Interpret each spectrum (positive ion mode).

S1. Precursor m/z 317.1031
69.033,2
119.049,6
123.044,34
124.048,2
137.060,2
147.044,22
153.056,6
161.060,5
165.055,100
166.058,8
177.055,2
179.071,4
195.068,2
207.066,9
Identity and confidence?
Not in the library, but it fragments like 3`,4,4`,5,7-Pentahydroxyflavan (Oc1cc(O)c2c(c1)OC(c1ccc(O)c(O)c1)CC2O) offset by +26.0157 = +C2H2. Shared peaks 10, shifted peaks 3. Likely C17H16O6, observed as [M+H]+. Suggests C2H2 more (two carbons and a double bond). Treat the relationship as a lead only. tR 2.5 min.
Peaks: m/z 207.066 C11H11O4+; m/z 179.071 C10H11O3+; m/z 177.055 C10H9O3+; m/z 165.055 C9H9O3+; m/z 161.060 C10H9O2+; m/z 147.044 C9H7O2+; m/z 137.060 C8H9O2+; m/z 123.044 C7H7O2+; m/z 119.049 C8H7O+

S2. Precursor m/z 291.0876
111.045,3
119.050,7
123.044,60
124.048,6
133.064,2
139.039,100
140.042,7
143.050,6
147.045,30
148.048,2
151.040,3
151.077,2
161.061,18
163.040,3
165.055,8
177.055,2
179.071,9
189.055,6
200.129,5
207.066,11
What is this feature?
C15H14O6, seen as [M+H]+. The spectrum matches epicatechin, Oc1cc(O)c2c(c1)OC(c1ccc(O)c(O)c1)C(O)C2 (MSI level 2). The spectrum does not separate it from 3`,4,4`,5,7-Pentahydroxyflavan (Oc1cc(O)c2c(c1)OC(c1ccc(O)c(O)c1)CC2O). Compound class: Phenylpropanoids and polyketides > Flavonoids. tR 2.7 min.
Peaks: m/z 207.066 C11H11O4+; m/z 189.055 C11H9O3+; m/z 179.071 C10H11O3+; m/z 177.055 C10H9O3+; m/z 165.055 C9H9O3+; m/z 163.040 C9H7O3+; m/z 161.061 C10H9O2+; m/z 147.045 C9H7O2+; m/z 143.050 C10H7O+; m/z 139.039 C7H7O3+; m/z 133.064 C9H9O+; m/z 123.044 C7H7O2+; m/z 119.050 C8H7O+; m/z 111.045 C6H7O2+

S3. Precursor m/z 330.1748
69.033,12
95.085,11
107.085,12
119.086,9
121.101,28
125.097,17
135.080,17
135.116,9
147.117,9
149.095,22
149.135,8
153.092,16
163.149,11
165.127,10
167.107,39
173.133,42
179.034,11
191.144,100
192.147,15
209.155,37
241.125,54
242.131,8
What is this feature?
Composition C16H28NO4S+; not identified further. (p = 1.00). tR 2.8 min.
Peaks: m/z 241.125 C13H21O2S+; m/z 191.144 C13H19O+; m/z 179.034 C9H7O4+; m/z 173.133 C13H17+; m/z 167.107 C10H15O2+; m/z 165.127 C11H17O+; m/z 163.149 C12H19+; m/z 153.092 C9H13O2+; m/z 147.117 C11H15+; m/z 135.116 C10H15+; m/z 125.097 C8H13O+; m/z 121.101 C9H13+; m/z 119.086 C9H11+; m/z 107.085 C8H11+; m/z 95.085 C7H11+; m/z 69.033 C4H5O+

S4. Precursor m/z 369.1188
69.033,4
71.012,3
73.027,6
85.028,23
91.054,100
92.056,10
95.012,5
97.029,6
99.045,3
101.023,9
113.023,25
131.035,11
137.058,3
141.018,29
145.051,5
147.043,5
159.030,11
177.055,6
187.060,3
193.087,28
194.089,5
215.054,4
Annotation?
Composition C17H21O9+; not identified further. (p = 0.98). tR 2.9 min.
Peaks: m/z 177.055 C10H9O3+; m/z 159.030 C6H7O5+; m/z 147.043 C9H7O2+; m/z 145.051 C6H9O4+; m/z 141.018 C6H5O4+; m/z 131.035 C5H7O4+; m/z 113.023 C5H5O3+; m/z 101.023 C4H5O3+; m/z 97.029 C5H5O2+; m/z 91.054 C7H7+; m/z 85.028 C4H5O2+

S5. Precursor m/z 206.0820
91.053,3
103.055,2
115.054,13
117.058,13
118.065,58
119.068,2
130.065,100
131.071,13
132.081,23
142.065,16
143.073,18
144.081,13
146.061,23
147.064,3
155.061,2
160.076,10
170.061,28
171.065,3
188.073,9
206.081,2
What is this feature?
Neutral formula C11H11NO3 ([M+H]+); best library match Indolelactic acid, SMILES O=C(O)C(O)Cc1c[nH]c2ccccc12. Class: Indoles and derivatives. tR 3.0 min.
Peaks: m/z 206.081 C11H12NO3+ precursor; m/z 170.061 C11H8NO+; m/z 160.076 C10H10NO+; m/z 146.061 C9H8NO+; m/z 144.081 C10H10N+; m/z 143.073 C10H9N+•; m/z 142.065 C10H8N+; m/z 132.081 C9H10N+ (*Cc1c[nH]c2ccccc12); m/z 130.065 C9H8N+ indolylmethyl (quinolinium); m/z 118.065 C8H8N+ (*c1c[nH]c2ccccc12); m/z 117.058 C8H7N+•; m/z 115.054 C9H7+; m/z 103.055 C8H7+

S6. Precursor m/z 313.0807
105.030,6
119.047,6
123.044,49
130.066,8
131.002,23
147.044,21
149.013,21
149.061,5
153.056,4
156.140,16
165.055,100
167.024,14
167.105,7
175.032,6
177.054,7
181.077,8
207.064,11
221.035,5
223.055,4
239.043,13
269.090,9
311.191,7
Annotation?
Composition C14H14N2NaO5+; not identified further. Another ion of the same compound would help confirm this. (p = 0.90). tR 3.1 min.
Peaks: m/z 269.090 C13H14N2NaO3+; m/z 239.043 C11H8N2NaO3+; m/z 181.077 C12H9N2+; m/z 165.055 C9H9O3+; m/z 149.061 C9H9O2+; m/z 147.044 C9H7O2+; m/z 130.066 C9H8N+; m/z 123.044 C7H7O2+; m/z 119.047 C6H8NaO+; m/z 105.030 C2H5N2O3+

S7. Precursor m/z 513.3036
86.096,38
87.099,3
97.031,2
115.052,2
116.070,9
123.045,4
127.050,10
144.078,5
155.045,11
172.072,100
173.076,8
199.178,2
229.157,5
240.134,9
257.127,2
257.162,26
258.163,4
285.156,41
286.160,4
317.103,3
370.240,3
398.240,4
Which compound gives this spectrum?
C23H41N6O7+; most likely C23H40N6O7 as [M+H]+. No structure assigned. Likely class: Polypeptides. (p = 0.98). tR 3.2 min.
Peaks: m/z 285.156 C12H21N4O4+; m/z 240.134 C11H18N3O3+; m/z 172.072 C6H10N3O3+; m/z 155.045 C6H7N2O3+; m/z 127.050 C5H7N2O2+; m/z 116.070 C5H10NO2+; m/z 86.096 C5H12N+

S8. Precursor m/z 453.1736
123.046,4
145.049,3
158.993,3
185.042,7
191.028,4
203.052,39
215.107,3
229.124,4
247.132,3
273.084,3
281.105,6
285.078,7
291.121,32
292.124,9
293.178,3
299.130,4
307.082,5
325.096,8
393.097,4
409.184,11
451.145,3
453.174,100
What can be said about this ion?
C20H30NaO10+; most likely C20H30O10 as [M+Na]+. No structure assigned. (p = 0.93). tR 3.6 min.
Peaks: m/z 453.174 C20H30NaO10+ precursor; m/z 409.184 C19H30NaO8+; m/z 291.121 C14H20NaO5+; m/z 247.132 C13H20NaO3+; m/z 229.124 C15H17O2+; m/z 215.107 C14H15O2+; m/z 203.052 C6H12NaO6+; m/z 185.042 C6H10NaO5+; m/z 158.993 C5H3O6+; m/z 145.049 C6H9O4+

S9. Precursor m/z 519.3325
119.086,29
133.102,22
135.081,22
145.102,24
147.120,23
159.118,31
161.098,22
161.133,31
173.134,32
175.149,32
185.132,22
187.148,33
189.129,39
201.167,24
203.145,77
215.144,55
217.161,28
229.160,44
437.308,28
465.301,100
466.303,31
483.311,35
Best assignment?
Composition C30H47O7+; not identified further. Another ion of the same compound would help confirm this. (p = 0.91). tR 4.4 min.
Peaks: m/z 483.311 C30H43O5+; m/z 465.301 C30H41O4+; m/z 437.308 C29H41O3+; m/z 187.148 C14H19+; m/z 185.132 C14H17+; m/z 175.149 C13H19+; m/z 161.133 C12H17+; m/z 159.118 C12H15+; m/z 135.081 C9H11O+; m/z 133.102 C10H13+; m/z 119.086 C9H11+

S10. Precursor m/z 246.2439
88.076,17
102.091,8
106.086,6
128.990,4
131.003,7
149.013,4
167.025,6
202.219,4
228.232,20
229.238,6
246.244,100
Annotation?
Composition C14H32NO2+; not identified further. (p = 1.00). tR 4.5 min.
Peaks: m/z 246.244 C14H32NO2+ precursor; m/z 228.232 C14H30NO+

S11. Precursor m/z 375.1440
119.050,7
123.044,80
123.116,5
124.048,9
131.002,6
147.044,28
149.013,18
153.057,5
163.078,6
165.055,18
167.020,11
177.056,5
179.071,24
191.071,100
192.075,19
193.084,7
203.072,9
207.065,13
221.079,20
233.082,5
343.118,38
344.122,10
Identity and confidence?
C20H23O7+; most likely C20H22O7 as [M+H]+. No structure assigned. (p = 0.91). tR 5.0 min.
Peaks: m/z 343.118 C19H19O6+; m/z 233.082 C13H13O4+; m/z 207.065 C11H11O4+; m/z 191.071 C11H11O3+; m/z 179.071 C10H11O3+; m/z 165.055 C9H9O3+; m/z 147.044 C9H7O2+; m/z 123.116 C9H15+; m/z 123.044 C7H7O2+; m/z 119.050 C8H7O+

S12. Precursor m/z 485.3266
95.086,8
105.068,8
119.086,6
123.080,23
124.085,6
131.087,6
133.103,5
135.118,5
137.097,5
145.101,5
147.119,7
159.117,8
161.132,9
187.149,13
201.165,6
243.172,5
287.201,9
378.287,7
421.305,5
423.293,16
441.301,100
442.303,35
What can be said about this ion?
Composition C30H45O5+; not identified further. (p = 0.98). tR 5.6 min.
Peaks: m/z 441.301 C28H41O4+; m/z 287.201 C19H27O2+; m/z 201.165 C15H21+; m/z 187.149 C14H19+; m/z 161.132 C12H17+; m/z 159.117 C12H15+; m/z 145.101 C11H13+; m/z 137.097 C9H13O+; m/z 135.118 C10H15+; m/z 123.080 C8H11O+; m/z 119.086 C9H11+; m/z 95.086 C7H11+
Possible structures for C30H44O5 [M+H]+ (probability): CC1(C(=O)O)CCC2(C)CCC3(C)C(=CC(=O)C4C5(C)CCC(=O)OC(C)(C)C5CCC43C)C2C1 (9%); CC1(C(=O)O)CCC2(C)CCC3(C)C(CC(=O)C4C5(C)C=C(O)C(=O)C(C)(C)C5CCC43C)C2C1 (5%); other (86%)

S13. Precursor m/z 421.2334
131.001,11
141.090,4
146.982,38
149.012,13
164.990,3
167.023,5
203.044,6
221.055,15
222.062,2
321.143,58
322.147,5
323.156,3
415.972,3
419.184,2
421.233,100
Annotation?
Neutral formula C18H39O7P ([M+Na]+); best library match Tri(butoxyethyl)phosphate, SMILES CCCCOCCOP(=O)(OCCOCCCC)OCCOCCCC. tR 6.8 min.
Peaks: m/z 421.233 C18H39NaO7P+ precursor; m/z 321.143 C12H27NaO6P+; m/z 221.055 C6H15NaO5P+; m/z 203.044 C6H13NaO4P+; m/z 146.982 C2H5NaO4P+; m/z 141.090 C6H14NaO2+

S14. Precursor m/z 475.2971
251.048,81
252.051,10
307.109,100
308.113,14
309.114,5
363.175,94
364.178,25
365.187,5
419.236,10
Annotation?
C28H44O4P+; most likely C28H43O4P as [M+H]+. No structure assigned. Likely class: Organic phosphoric acids and derivatives. (p = 0.90). tR 8.0 min.
Peaks: m/z 419.236 C24H36O4P+; m/z 365.187 C20H30O4P+; m/z 307.109 C16H20O4P+; m/z 251.048 C12H12O4P+
Possible structures for C28H43O4P [M+H]+ (probability): bis(2,4-ditert-butylphenyl) hydrogen phosphate, CC(C)(C)c1ccc(OP(=O)(O)Oc2ccc(C(C)(C)C)cc2C(C)(C)C)c(C(C)(C)C)c1 (30%); bis(2,6-ditert-butylphenyl) hydrogen phosphate, CC(C)(C)c1cccc(C(C)(C)C)c1OP(=O)(O)Oc1c(C(C)(C)C)cccc1C(C)(C)C (7%); CC(C)(C)CC(C)(C)c1ccc(OP(=O)(O)Oc2ccc(C(C)(C)CC(C)(C)C)cc2)cc1 (4%); bis(3,5-ditert-butylphenyl) hydrogen phosphate, CC(C)(C)c1cc(OP(=O)(O)Oc2cc(C(C)(C)C)cc(C(C)(C)C)c2)cc(C(C)(C)C)c1 (3%); other (56%)

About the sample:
Source given for the study: food metagenome
MS platform: maXis
Time: day 21 of fermentation
Strain: apple variety Granny
Material: particulate matter from fermenting juice
Extract: methanol
Method: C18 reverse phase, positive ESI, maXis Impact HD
Latitude and longitude as deposited: 33.09 N, 116.64 W
Dataset: GFOP - Food - Plate1-26;28
Accession: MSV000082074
